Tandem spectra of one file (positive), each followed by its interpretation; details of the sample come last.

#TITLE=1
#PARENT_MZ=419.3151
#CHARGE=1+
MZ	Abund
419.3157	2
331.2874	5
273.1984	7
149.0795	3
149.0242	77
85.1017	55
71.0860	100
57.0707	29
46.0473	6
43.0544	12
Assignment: Bis(3,5,5-trimethylhexyl) phthalate, C26H42O4, [M+H]+, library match (level 2). SMILES O=C(OCCC(C)CC(C)(C)C)c1ccccc1C(=O)OCCC(C)CC(C)(C)C The isomer Maxacalcitol (C=C1C(=CC=C2CCCC3(C)C2CCC3C(C)OCCC(C)(C)O)CC(O)CC1O) fits about as well. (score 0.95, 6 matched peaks). Observed at 116.0 min.
Fragment ions: 43.0544 C3H7+ | 57.0707 C4H9+ | 71.0860 C5H11+ | 85.1017 C6H13+ | 149.0242 C8H5O3+ | 419.3157 precursor

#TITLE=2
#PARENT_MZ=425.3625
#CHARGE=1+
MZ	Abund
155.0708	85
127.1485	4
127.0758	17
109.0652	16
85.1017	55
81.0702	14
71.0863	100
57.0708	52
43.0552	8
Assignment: DINCH, C26H48O4, [M+H]+, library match (level 2). SMILES O=C(OCCCCCCC(C)C)C1CCCCC1C(=O)OCCCCCCC(C)C. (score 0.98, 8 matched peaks). Observed at 116.0 min.
Fragment ions: 57.0708 C4H9+ from *CC(C)C | 71.0863 C5H11+ from *CCC(C)C | 81.0702 C6H9+ | 85.1017 C6H13+ from *CCCC(C)C | 109.0652 C7H9O+ | 127.0758 C7H11O2+ | 127.1485 C9H19+ from *CCCCCCC(C)C | 155.0708 C8H11O3+

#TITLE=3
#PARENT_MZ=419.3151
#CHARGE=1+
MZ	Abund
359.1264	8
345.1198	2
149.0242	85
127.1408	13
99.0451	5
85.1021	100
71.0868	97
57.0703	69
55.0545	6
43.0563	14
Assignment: Level 2: Bis(3,5,5-trimethylhexyl) phthalate | C26H42O4 | [M+H]+ | CC(CCOC(=O)c1ccccc1C(=O)OCCC(C)CC(C)(C)C)CC(C)(C)C No standard was run, so an isomer is possible. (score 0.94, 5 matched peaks). Observed at 116.0 min.
Fragment ions: 57.0703 C4H9+ | 85.1021 C6H13+ | 149.0242 C8H5O3+

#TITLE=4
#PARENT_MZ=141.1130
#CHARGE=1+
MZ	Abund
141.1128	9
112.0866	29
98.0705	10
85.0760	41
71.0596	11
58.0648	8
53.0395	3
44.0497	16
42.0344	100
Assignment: [M+H]+ of Methenamine (C6H12N4); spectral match. C1N2CN3CN1CN(C2)C3. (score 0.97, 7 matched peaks). Observed at 116.1 min.
Fragment ions: 42.0344 C2H4N+ | 44.0497 C2H6N+ | 58.0648 C3H8N+ | 71.0596 C3H7N2+ | 85.0760 C4H9N2+ | 98.0705 C4H8N3+ | 112.0866 C5H10N3+ | 141.1128 precursor

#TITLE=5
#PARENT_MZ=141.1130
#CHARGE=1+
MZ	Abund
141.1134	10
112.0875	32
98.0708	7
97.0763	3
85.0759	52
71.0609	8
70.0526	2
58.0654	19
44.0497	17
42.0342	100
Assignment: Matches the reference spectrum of Methenamine. Formula C6H12N4, ion [M+H]+, structure C1N2CN3CN1CN(C2)C3. A positional isomer or stereoisomer could give the same spectrum. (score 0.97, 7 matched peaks). Observed at 116.1 min.
Fragment ions: 42.0342 C2H4N+ | 44.0497 C2H6N+ | 58.0654 C3H8N+ | 71.0609 C3H7N2+ | 85.0759 C4H9N2+ | 98.0708 C4H8N3+ | 112.0875 C5H10N3+ | 141.1134 precursor

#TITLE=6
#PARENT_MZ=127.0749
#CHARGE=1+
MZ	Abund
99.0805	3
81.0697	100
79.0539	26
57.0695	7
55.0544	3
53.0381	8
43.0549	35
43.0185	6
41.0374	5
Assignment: Ion formula C7H11O2+; adduct and structure open. Observed at 116.1 min.
Fragment ions: 43.0185 C2H3O+ | 43.0549 C3H7+ | 53.0381 C4H5+ | 57.0695 C4H9+ | 79.0539 C6H7+ | 81.0697 C6H9+

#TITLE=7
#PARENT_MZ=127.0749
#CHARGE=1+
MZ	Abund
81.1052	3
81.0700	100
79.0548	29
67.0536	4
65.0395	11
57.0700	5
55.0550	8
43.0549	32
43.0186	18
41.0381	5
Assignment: Ion formula C7H11O2+; adduct and structure open. Observed at 116.1 min.
Fragment ions: 41.0381 C3H5+ | 43.0186 C2H3O+ | 43.0549 C3H7+ | 55.0550 C4H7+ | 57.0700 C4H9+ | 65.0395 C5H5+ | 79.0548 C6H7+ | 81.0700 C6H9+

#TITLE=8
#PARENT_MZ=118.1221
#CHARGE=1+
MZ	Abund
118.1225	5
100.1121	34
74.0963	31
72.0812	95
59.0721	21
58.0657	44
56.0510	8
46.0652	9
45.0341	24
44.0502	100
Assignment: Putatively N,N-Diethylethanolamine (C6H15NO, [M+H]+): CCN(CC)CCO. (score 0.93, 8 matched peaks). Observed at 116.2 min.
Fragment ions: 44.0502 C2H6N+ | 45.0341 C2H5O+ | 46.0652 C2H8N+ | 58.0657 C3H8N+ | 72.0812 C4H10N+ | 74.0963 C4H12N+ | 100.1121 C6H14N+ | 118.1225 precursor

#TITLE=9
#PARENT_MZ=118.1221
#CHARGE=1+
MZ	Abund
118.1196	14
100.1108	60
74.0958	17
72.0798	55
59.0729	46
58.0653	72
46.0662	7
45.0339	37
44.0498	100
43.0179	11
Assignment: Level 2: N,N-Diethylethanolamine | C6H15NO | [M+H]+ | CCN(CC)CCO. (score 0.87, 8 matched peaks). Observed at 116.2 min.
Fragment ions: 44.0498 C2H6N+ | 45.0339 C2H5O+ | 46.0662 C2H8N+ | 58.0653 C3H8N+ | 72.0798 C4H10N+ | 74.0958 C4H12N+

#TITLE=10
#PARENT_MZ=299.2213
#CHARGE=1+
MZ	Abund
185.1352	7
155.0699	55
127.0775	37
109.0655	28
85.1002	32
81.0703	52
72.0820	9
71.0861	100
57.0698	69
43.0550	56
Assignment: Likely formula C17H30O4 ([M+H]+, ion C17H31O4+). Observed at 116.2 min.
Candidates for C17H30O4 [M+H]+, with the chance of each: 2-(7-methyloctoxycarbonyl)cyclohexane-1-carboxylic acid, CC(C)CCCCCCOC(=O)C1CCCCC1C(=O)O (in silico): 7% | Mono-isononyl-cyclohexane-1,2-dicarboxylate, CCCCC(C)CCCOC(=O)C1CCCCC1C(=O)O: 5% | none of these: 88%
Fragment ions: 43.0550 C3H7+ | 57.0698 C4H9+ | 71.0861 C5H11+ | 81.0703 C6H9+ | 85.1002 C6H13+ | 109.0655 C7H9O+ | 155.0699 C8H11O3+

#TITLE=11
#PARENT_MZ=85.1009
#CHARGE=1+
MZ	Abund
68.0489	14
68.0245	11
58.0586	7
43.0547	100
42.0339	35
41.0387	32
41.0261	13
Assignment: Ion formula C6H13+; adduct and structure open. Possibly formed in the source. Observed at 116.2 min.
Fragment ions: 41.0387 C3H5+ | 43.0547 C3H7+

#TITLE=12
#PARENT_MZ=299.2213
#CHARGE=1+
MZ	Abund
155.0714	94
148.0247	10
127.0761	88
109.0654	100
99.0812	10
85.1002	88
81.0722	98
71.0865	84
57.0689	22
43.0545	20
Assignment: Likely formula C17H30O4 ([M+H]+, ion C17H31O4+). Observed at 116.3 min.
Candidates for C17H30O4 [M+H]+, with the chance of each: 2-(7-methyloctoxycarbonyl)cyclohexane-1-carboxylic acid, CC(C)CCCCCCOC(=O)C1CCCCC1C(=O)O (in silico): 7% | Mono-isononyl-cyclohexane-1,2-dicarboxylate, CCCCC(C)CCCOC(=O)C1CCCCC1C(=O)O: 5% | none of these: 88%
Fragment ions: 43.0545 C3H7+ | 57.0689 C4H9+ | 71.0865 C5H11+ | 85.1002 C6H13+ | 99.0812 C6H11O+ | 109.0654 C7H9O+ | 127.0761 C7H11O2+ | 155.0714 C8H11O3+

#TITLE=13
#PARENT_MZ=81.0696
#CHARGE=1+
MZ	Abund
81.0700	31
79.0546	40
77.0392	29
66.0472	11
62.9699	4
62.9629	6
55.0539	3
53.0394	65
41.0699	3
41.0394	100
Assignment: Ion formula probably C6H9+. Possibly formed in the source. Observed at 116.3 min.
Fragment ions: 41.0394 C3H5+ | 53.0394 C4H5+ | 81.0700 precursor

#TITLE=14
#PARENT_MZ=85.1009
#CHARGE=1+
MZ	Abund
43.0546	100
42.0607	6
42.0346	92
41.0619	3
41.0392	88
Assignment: Ion formula C6H13+; adduct and structure open. Possibly formed in the source. Observed at 116.3 min.
Fragment ions: 41.0392 C3H5+ | 43.0546 C3H7+

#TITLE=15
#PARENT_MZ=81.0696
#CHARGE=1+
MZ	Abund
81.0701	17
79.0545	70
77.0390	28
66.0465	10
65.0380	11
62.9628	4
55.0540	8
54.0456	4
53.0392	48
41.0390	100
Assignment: Ion formula probably C6H9+. Possibly formed in the source. Observed at 116.3 min.
Fragment ions: 41.0390 C3H5+ | 53.0392 C4H5+ | 55.0540 C4H7+ | 65.0380 C5H5+ | 81.0701 precursor

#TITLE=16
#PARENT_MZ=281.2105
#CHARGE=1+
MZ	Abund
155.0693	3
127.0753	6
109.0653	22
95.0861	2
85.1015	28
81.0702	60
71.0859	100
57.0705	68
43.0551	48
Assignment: Ion formula C17H29O3+; adduct and structure open. Observed at 116.4 min.
Fragment ions: 43.0551 C3H7+ | 57.0705 C4H9+ | 71.0859 C5H11+ | 81.0702 C6H9+ | 85.1015 C6H13+ | 109.0653 C7H9O+ | 127.0753 C7H11O2+

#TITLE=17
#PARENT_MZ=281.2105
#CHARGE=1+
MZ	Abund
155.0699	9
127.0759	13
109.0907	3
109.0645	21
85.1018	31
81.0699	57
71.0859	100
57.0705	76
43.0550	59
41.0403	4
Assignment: Ion formula C17H29O3+; adduct and structure open. Observed at 116.4 min.
Fragment ions: 43.0550 C3H7+ | 57.0705 C4H9+ | 71.0859 C5H11+ | 81.0699 C6H9+ | 85.1018 C6H13+ | 109.0645 C7H9O+ | 127.0759 C7H11O2+ | 155.0699 C8H11O3+

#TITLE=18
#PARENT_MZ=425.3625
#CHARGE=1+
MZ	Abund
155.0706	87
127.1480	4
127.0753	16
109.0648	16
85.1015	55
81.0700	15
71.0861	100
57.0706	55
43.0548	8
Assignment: DINCH, C26H48O4, [M+H]+, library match (level 2). SMILES CC(C)CCCCCCOC(=O)C1CCCCC1C(=O)OCCCCCCC(C)C. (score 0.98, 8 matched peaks). Observed at 116.5 min.
Fragment ions: 57.0706 C4H9+ from *CC(C)C | 71.0861 C5H11+ from *CCC(C)C | 81.0700 C6H9+ | 85.1015 C6H13+ from *CCCC(C)C | 109.0648 C7H9O+ | 127.0753 C7H11O2+ | 127.1480 C9H19+ from *CCCCCCC(C)C | 155.0706 C8H11O3+

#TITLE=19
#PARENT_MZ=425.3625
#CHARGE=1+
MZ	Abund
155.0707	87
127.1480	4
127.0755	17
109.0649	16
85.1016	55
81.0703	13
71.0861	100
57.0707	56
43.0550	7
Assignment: DINCH, C26H48O4, [M+H]+, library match (level 2). SMILES CC(C)CCCCCCOC(=O)C1CCCCC1C(=O)OCCCCCCC(C)C. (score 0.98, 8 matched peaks). Observed at 116.5 min.
Fragment ions: 57.0707 C4H9+ from *CC(C)C | 71.0861 C5H11+ from *CCC(C)C | 81.0703 C6H9+ | 85.1016 C6H13+ from *CCCC(C)C | 109.0649 C7H9O+ | 127.0755 C7H11O2+ | 127.1480 C9H19+ from *CCCCCCC(C)C | 155.0707 C8H11O3+

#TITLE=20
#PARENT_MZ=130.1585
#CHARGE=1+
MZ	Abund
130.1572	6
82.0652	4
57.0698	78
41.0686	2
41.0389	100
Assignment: Ion formula C8H20N+; adduct and structure open. Class: Organonitrogen compounds. Observed at 116.5 min.
Fragment ions: 41.0389 C3H5+ | 57.0698 C4H9+

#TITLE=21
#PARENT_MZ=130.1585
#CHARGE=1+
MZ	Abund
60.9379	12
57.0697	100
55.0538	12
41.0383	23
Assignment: Ion formula C8H20N+; adduct and structure open. Observed at 116.6 min.
Fragment ions: 41.0383 C3H5+ | 55.0538 C4H7+ | 57.0697 C4H9+

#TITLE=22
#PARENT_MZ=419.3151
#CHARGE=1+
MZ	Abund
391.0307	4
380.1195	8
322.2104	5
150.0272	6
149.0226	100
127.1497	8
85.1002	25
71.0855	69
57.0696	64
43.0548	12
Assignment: Bis(3,5,5-trimethylhexyl) phthalate, C26H42O4, [M+H]+, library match (level 2). SMILES CC(CCOC(=O)c1ccccc1C(=O)OCCC(C)CC(C)(C)C)CC(C)(C)C The spectrum does not separate it from Diisononyl phthalate (CC(C)CCCCCCOC(=O)c1ccccc1C(=O)OCCCCCCC(C)C). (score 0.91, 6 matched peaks). Observed at 116.6 min.
Fragment ions: 43.0548 C3H7+ | 57.0696 C4H9+ | 71.0855 C5H11+ | 85.1002 C6H13+ | 149.0226 C8H5O3+

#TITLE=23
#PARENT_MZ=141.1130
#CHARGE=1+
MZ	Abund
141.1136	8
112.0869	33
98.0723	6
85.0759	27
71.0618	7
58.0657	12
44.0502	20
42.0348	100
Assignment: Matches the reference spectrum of Methenamine. Formula C6H12N4, ion [M+H]+, structure C1N2CN3CN(C2)CN1C3. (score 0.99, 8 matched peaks). Observed at 116.6 min.
Fragment ions: 42.0348 C2H4N+ | 44.0502 C2H6N+ | 58.0657 C3H8N+ | 85.0759 C4H9N2+ | 98.0723 C4H8N3+ | 112.0869 C5H10N3+ | 141.1136 precursor

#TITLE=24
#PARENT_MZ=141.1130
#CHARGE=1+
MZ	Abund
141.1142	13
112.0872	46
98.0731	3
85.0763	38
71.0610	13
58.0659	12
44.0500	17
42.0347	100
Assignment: Methenamine, C6H12N4, [M+H]+, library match (level 2). SMILES C1N2CN3CN1CN(C2)C3. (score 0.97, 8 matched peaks). Observed at 116.6 min.
Fragment ions: 42.0347 C2H4N+ | 44.0500 C2H6N+ | 58.0659 C3H8N+ | 71.0610 C3H7N2+ | 85.0763 C4H9N2+ | 112.0872 C5H10N3+ | 141.1142 precursor

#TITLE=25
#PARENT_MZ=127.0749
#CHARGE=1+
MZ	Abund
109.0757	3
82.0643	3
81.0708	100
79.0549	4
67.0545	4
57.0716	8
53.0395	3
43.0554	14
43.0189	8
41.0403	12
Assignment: Likely formula C7H10O2 ([M+H]+, ion C7H11O2+). Observed at 116.7 min.
Fragment ions: 43.0189 C2H3O+ | 43.0554 C3H7+ | 79.0549 C6H7+ | 81.0708 C6H9+

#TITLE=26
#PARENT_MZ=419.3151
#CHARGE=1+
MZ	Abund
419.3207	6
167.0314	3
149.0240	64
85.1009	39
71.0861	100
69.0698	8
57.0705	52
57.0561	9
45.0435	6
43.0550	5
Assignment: C26H42O4, seen as [M+H]+. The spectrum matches Bis(3,5,5-trimethylhexyl) phthalate, CC(CCOC(=O)c1ccccc1C(=O)OCCC(C)CC(C)(C)C)CC(C)(C)C (MSI level 2). Could also be Maxacalcitol (C=C1C(=CC=C2CCCC3(C)C2CCC3C(C)OCCC(C)(C)O)CC(O)CC1O). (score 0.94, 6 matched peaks). Observed at 116.7 min.
Fragment ions: 43.0550 C3H7+ | 57.0705 C4H9+ | 71.0861 C5H11+ | 85.1009 C6H13+ | 149.0240 C8H5O3+ | 419.3207 precursor

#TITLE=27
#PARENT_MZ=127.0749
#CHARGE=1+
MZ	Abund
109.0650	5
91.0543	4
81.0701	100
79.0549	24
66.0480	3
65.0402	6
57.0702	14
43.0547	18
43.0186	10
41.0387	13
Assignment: Ion formula C7H11O2+; adduct and structure open. Observed at 116.7 min.
Fragment ions: 41.0387 C3H5+ | 43.0186 C2H3O+ | 43.0547 C3H7+ | 57.0702 C4H9+ | 79.0549 C6H7+ | 81.0701 C6H9+ | 109.0650 C7H9O+

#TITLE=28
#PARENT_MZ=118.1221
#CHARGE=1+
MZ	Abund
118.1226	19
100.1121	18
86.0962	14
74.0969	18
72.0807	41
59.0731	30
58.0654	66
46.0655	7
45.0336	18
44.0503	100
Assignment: [M+H]+, C6H15NO, CCN(CC)CCO, N,N-Diethylethanolamine [level 2] Stereochemistry is not determined. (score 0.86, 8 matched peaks). Observed at 116.7 min.
Fragment ions: 44.0503 C2H6N+ | 45.0336 C2H5O+ | 46.0655 C2H8N+ | 58.0654 C3H8N+ | 72.0807 C4H10N+ | 74.0969 C4H12N+ | 100.1121 C6H14N+ | 118.1226 precursor

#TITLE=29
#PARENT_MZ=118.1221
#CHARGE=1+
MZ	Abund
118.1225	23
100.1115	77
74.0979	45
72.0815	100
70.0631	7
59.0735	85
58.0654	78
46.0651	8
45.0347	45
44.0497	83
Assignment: C6H15NO, seen as [M+H]+. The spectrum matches N,N-Diethylethanolamine, CCN(CC)CCO (MSI level 2). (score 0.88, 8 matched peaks). Observed at 116.8 min.
Fragment ions: 44.0497 C2H6N+ | 46.0651 C2H8N+ | 58.0654 C3H8N+ | 72.0815 C4H10N+ | 100.1115 C6H14N+ | 118.1225 precursor

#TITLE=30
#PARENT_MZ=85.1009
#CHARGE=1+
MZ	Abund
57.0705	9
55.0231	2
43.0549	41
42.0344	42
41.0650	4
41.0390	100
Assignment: Ion formula C6H13+; adduct and structure open. Possibly formed in the source. Observed at 116.8 min.
Fragment ions: 41.0390 C3H5+ | 43.0549 C3H7+ | 57.0705 C4H9+

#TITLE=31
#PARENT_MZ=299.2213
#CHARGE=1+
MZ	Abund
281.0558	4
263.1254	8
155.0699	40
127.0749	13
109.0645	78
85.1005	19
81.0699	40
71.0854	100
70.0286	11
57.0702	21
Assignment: Likely formula C17H30O4 ([M+H]+, ion C17H31O4+). Observed at 116.8 min.
Candidates for C17H30O4 [M+H]+, with the chance of each: 2-(7-methyloctoxycarbonyl)cyclohexane-1-carboxylic acid, CC(C)CCCCCCOC(=O)C1CCCCC1C(=O)O (in silico): 7% | Mono-isononyl-cyclohexane-1,2-dicarboxylate, CCCCC(C)CCCOC(=O)C1CCCCC1C(=O)O: 5% | none of these: 88%
Fragment ions: 57.0702 C4H9+ | 71.0854 C5H11+ | 81.0699 C6H9+ | 85.1005 C6H13+ | 109.0645 C7H9O+ | 127.0749 C7H11O2+ | 155.0699 C8H11O3+

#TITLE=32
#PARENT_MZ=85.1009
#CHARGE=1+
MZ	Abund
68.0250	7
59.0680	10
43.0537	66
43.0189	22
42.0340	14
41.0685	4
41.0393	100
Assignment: Ion formula C6H13+; adduct and structure open. Possibly formed in the source. Observed at 116.8 min.
Fragment ions: 41.0393 C3H5+ | 43.0537 C3H7+

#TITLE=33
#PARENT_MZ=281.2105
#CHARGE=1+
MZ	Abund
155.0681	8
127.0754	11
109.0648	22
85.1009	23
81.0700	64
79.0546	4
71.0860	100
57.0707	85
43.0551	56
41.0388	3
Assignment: Ion formula C17H29O3+; adduct and structure open. Observed at 116.9 min.
Fragment ions: 43.0551 C3H7+ | 57.0707 C4H9+ | 71.0860 C5H11+ | 79.0546 C6H7+ | 81.0700 C6H9+ | 85.1009 C6H13+ | 109.0648 C7H9O+ | 127.0754 C7H11O2+

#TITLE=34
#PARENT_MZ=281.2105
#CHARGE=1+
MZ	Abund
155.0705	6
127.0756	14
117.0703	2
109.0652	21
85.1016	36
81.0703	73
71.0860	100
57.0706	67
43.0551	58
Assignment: Ion formula C17H29O3+; adduct and structure open. Observed at 116.9 min.
Fragment ions: 43.0551 C3H7+ | 57.0706 C4H9+ | 71.0860 C5H11+ | 81.0703 C6H9+ | 85.1016 C6H13+ | 109.0652 C7H9O+ | 127.0756 C7H11O2+ | 155.0705 C8H11O3+

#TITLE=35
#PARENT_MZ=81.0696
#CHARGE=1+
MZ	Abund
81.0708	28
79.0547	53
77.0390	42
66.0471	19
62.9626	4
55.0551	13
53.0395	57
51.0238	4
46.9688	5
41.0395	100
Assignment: Ion formula probably C6H9+. Possibly formed in the source. May be an in-source fragment of scan 33. Observed at 117.0 min.
Fragment ions: 41.0395 C3H5+ | 51.0238 C4H3+ | 53.0395 C4H5+ | 55.0551 C4H7+ | 81.0708 precursor

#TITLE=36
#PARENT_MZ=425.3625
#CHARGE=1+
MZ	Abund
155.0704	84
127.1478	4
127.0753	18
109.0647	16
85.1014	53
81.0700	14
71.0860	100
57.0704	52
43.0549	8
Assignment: DINCH, C26H48O4, [M+H]+, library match (level 2). SMILES CC(C)CCCCCCOC(=O)C1CCCCC1C(=O)OCCCCCCC(C)C Stereochemistry is not determined. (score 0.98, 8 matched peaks). Observed at 117.1 min.
Fragment ions: 57.0704 C4H9+ from *CC(C)C | 71.0860 C5H11+ from *CCC(C)C | 81.0700 C6H9+ | 85.1014 C6H13+ from *CCCC(C)C | 109.0647 C7H9O+ | 127.0753 C7H11O2+ | 127.1478 C9H19+ from *CCCCCCC(C)C | 155.0704 C8H11O3+

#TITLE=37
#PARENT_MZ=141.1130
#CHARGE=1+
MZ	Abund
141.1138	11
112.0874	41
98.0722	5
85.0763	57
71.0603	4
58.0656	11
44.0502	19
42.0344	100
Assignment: [M+H]+, C6H12N4, C1N2CN3CN1CN(C2)C3, Methenamine [level 2]. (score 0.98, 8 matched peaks). Observed at 117.2 min.
Fragment ions: 42.0344 C2H4N+ | 44.0502 C2H6N+ | 58.0656 C3H8N+ | 71.0603 C3H7N2+ | 85.0763 C4H9N2+ | 98.0722 C4H8N3+ | 112.0874 C5H10N3+ | 141.1138 precursor

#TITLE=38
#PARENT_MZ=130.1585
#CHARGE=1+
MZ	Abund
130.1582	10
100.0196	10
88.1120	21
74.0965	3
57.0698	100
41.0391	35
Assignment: Ion formula C8H20N+; adduct and structure open. Observed at 117.2 min.
Fragment ions: 41.0391 C3H5+ | 57.0698 C4H9+ | 88.1120 C5H14N+ | 130.1582 precursor

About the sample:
Organism: Homo sapiens
Acquired on: 6545 Q-TOF LC/MS
This injection: a blank or control run
Study: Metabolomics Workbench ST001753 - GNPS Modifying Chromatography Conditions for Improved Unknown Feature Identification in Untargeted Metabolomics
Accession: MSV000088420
